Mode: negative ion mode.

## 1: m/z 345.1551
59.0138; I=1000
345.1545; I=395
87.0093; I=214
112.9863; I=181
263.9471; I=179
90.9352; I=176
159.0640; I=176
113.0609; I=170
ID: Ion formula C16H25O8-; adduct and structure open. Eluted at 1190 s. Energy setting: 30.
Peak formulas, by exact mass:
- 345.1545 C16H25O8- precursor
- 113.0609 C6H9O2-
- 87.0093 C3H3O3-
- 59.0138 C2H3O2-

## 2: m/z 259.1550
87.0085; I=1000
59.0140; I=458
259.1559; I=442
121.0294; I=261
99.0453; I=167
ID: Ion formula C13H23O5-; adduct and structure open. Eluted at 1190 s. Energy setting: 30.
Peak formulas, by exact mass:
- 259.1559 C13H23O5- precursor
- 121.0294 C7H5O2-
- 99.0453 C5H7O2-
- 87.0085 C3H3O3-
- 59.0140 C2H3O2-

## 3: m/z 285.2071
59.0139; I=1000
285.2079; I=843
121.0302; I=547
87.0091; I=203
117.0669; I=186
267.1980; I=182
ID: Ion formula C16H29O4-; adduct and structure open. Eluted at 1190 s. Energy setting: 30.
Peak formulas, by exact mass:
- 285.2079 C16H29O4- precursor
- 121.0302 C7H5O2-
- 87.0091 C3H3O3-
- 59.0139 C2H3O2-

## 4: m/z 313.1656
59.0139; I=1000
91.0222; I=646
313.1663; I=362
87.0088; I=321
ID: Ion formula C16H25O6-; adduct and structure open. This ion alone may not settle the call. Eluted at 1191 s. Energy setting: 30.
Peak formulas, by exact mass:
- 313.1663 C16H25O6- precursor
- 87.0088 C3H3O3-
- 59.0139 C2H3O2-

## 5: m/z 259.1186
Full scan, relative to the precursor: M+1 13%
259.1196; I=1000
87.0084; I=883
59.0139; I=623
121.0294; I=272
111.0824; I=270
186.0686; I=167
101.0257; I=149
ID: Ion formula C12H19O6-; adduct and structure open. Eluted at 1191 s. Energy setting: 30.
Peak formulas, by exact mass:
- 259.1196 C12H19O6- precursor
- 186.0686 C12H10O2-•
- 121.0294 C7H5O2-
- 111.0824 C7H11O-
- 87.0084 C3H3O3-
- 59.0139 C2H3O2-

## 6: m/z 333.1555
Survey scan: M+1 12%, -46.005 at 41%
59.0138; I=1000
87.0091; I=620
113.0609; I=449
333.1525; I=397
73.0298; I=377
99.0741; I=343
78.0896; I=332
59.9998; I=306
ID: Ion formula C15H25O8-; adduct and structure open. Eluted at 1192 s. Energy setting: 30.
Peak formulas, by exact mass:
- 333.1525 C15H25O8- precursor
- 113.0609 C6H9O2-
- 87.0091 C3H3O3-
- 73.0298 C3H5O2-
- 59.0138 C2H3O2-

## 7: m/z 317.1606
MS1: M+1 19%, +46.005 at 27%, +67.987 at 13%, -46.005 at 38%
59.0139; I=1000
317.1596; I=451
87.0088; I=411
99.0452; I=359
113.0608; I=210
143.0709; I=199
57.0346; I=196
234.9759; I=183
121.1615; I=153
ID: Ion formula C15H25O7-; adduct and structure open. Eluted at 1193 s. Energy setting: 30.
Peak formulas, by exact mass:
- 317.1596 C15H25O7- precursor
- 143.0709 C7H11O3-
- 113.0608 C6H9O2-
- 99.0452 C5H7O2-
- 87.0088 C3H3O3-
- 59.0139 C2H3O2-
- 57.0346 C3H5O-

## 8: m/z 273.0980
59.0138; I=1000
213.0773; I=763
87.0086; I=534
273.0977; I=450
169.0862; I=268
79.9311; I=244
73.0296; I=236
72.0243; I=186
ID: Ion formula C12H17O7-; adduct and structure open. Eluted at 1193 s. Energy setting: 30.
Peak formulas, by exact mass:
- 273.0977 C12H17O7- precursor
- 213.0773 C10H13O5-
- 169.0862 C9H13O3-
- 87.0086 C3H3O3-
- 73.0296 C3H5O2-
- 59.0138 C2H3O2-

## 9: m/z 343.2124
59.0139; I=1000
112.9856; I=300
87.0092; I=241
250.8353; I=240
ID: Ion formula C18H31O6-; adduct and structure open. Eluted at 1194 s. Energy setting: 30.
Peak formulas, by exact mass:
- 87.0092 C3H3O3-
- 59.0139 C2H3O2-

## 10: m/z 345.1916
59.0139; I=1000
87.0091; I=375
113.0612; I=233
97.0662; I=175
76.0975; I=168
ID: Ion formula C17H29O7-; adduct and structure open. Eluted at 1194 s. Energy setting: 30.
Peak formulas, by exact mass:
- 113.0612 C6H9O2-
- 97.0662 C6H9O-
- 87.0091 C3H3O3-
- 59.0139 C2H3O2-

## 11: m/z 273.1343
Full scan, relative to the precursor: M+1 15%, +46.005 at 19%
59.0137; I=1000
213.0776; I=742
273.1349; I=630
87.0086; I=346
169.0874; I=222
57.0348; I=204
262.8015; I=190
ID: Ion formula C13H21O6-; adduct and structure open. Eluted at 1195 s. Energy setting: 30.
Peak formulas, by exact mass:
- 273.1349 C13H21O6- precursor
- 213.0776 C10H13O5-
- 169.0874 C9H13O3-
- 87.0086 C3H3O3-
- 59.0137 C2H3O2-
- 57.0348 C3H5O-

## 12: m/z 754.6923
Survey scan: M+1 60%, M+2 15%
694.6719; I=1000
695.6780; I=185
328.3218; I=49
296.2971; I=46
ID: Lipid Cer 44:0;O3 (C44H89NO4, [M+CH3COO]-); chains and positions are not fixed. Eluted at 1195 s. Energy setting: 30.
Peak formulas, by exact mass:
- 694.6719 C44H88NO4-
- 328.3218 C20H42NO2-

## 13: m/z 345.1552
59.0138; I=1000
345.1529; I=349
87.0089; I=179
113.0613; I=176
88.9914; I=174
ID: Ion formula C16H25O8-; adduct and structure open. Eluted at 1196 s. Energy setting: 30.
Peak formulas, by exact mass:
- 345.1529 C16H25O8- precursor
- 113.0613 C6H9O2-
- 87.0089 C3H3O3-
- 59.0138 C2H3O2-

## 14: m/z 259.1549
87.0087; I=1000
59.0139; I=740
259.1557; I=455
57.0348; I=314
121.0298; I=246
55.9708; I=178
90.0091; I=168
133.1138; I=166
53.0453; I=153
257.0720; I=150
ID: Ion formula C13H23O5-; adduct and structure open. Eluted at 1196 s. Energy setting: 30.
Peak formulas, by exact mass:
- 259.1557 C13H23O5- precursor
- 121.0298 C7H5O2-
- 87.0087 C3H3O3-
- 59.0139 C2H3O2-
- 57.0348 C3H5O-

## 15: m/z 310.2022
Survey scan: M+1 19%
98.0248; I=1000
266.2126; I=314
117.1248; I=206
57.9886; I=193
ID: Ion formula C17H28NO4-; adduct and structure open. Eluted at 1197 s. Energy setting: 30.
Peak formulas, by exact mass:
- 266.2126 C16H28NO2-
- 98.0248 C4H4NO2-

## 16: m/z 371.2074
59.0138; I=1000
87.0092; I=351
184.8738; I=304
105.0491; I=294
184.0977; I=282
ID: Ion formula C19H31O7-; adduct and structure open. Eluted at 1197 s. Energy setting: 30.
Peak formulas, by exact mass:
- 87.0092 C3H3O3-
- 59.0138 C2H3O2-

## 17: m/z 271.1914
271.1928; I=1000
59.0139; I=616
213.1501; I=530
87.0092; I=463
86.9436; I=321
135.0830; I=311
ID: Ion formula C15H27O4-; adduct and structure open. Eluted at 1197 s. Energy setting: 30.
Peak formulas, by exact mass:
- 271.1928 C15H27O4- precursor
- 213.1501 C12H21O3-
- 87.0092 C3H3O3-
- 59.0139 C2H3O2-

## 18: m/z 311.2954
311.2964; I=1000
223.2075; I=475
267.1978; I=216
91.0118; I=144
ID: Ion formula C20H39O2-; adduct and structure open. Eluted at 1197 s. Energy setting: 30.
Peak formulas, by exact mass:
- 311.2964 C20H39O2- precursor
- 223.2075 C15H27O-

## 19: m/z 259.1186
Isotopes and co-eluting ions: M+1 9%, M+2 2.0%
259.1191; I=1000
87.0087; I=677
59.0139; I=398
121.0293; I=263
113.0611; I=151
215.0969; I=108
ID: C12H19O6-; most likely C12H20O6 as [M-H]-. No structure assigned. Eluted at 1198 s. Energy setting: 30.
Peak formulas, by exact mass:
- 259.1191 C12H19O6- precursor
- 121.0293 C7H5O2-
- 113.0611 C6H9O2-
- 87.0087 C3H3O3-
- 59.0139 C2H3O2-

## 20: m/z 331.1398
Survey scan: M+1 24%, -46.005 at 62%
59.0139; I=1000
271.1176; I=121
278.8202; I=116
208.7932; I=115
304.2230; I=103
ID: Ion formula C15H23O8-; adduct and structure open. Eluted at 1198 s. Energy setting: 30.
Peak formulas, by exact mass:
- 59.0139 C2H3O2-

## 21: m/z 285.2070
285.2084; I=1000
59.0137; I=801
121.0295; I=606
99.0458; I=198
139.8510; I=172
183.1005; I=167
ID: Ion formula C16H29O4-; adduct and structure open. Eluted at 1199 s. Energy setting: 30.
Peak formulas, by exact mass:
- 285.2084 C16H29O4- precursor
- 121.0295 C7H5O2-
- 99.0458 C5H7O2-
- 59.0137 C2H3O2-

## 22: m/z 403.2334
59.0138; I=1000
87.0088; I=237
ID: Ion formula C20H35O8-; adduct and structure open. Eluted at 1199 s. Energy setting: 30.
Peak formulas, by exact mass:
- 87.0088 C3H3O3-
- 59.0138 C2H3O2-

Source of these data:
Source: Caenorhabditis elegans
Instrument: Thermo Orbitrap ID-X Tribrid
Material: whole worms (day 1 adults)
Method: negative mode lipidomics, C18
Time: day 1 adult
Genotype: wild type
Medium: NGM plates with OP50, 51 mM NaCl
This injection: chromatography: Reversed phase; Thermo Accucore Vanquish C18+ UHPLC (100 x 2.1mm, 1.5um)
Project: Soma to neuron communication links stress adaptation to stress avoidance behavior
